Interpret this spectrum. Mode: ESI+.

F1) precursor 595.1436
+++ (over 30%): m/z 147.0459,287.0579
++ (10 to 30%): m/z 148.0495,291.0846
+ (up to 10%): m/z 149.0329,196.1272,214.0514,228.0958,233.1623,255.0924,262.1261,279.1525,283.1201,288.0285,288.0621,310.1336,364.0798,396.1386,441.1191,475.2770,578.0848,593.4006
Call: The ion is C30H27O13+. Likely class: Flavonoids. Estimated probability 1.00. RT = 3.9 min.
Peak assignments: m/z 441.1191 C23H21O9+; m/z 287.0579 C15H11O6+; m/z 147.0459 C9H7O2+

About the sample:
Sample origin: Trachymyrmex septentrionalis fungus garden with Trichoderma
MS platform: impact
Sample: treatment: Trichoderma sp. JKS1879; extract: dichloromethane-methanol 2:1; material: fungus garden
Study: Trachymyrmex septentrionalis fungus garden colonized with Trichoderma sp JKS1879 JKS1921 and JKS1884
Tags: Fungus garden, Trichoderma
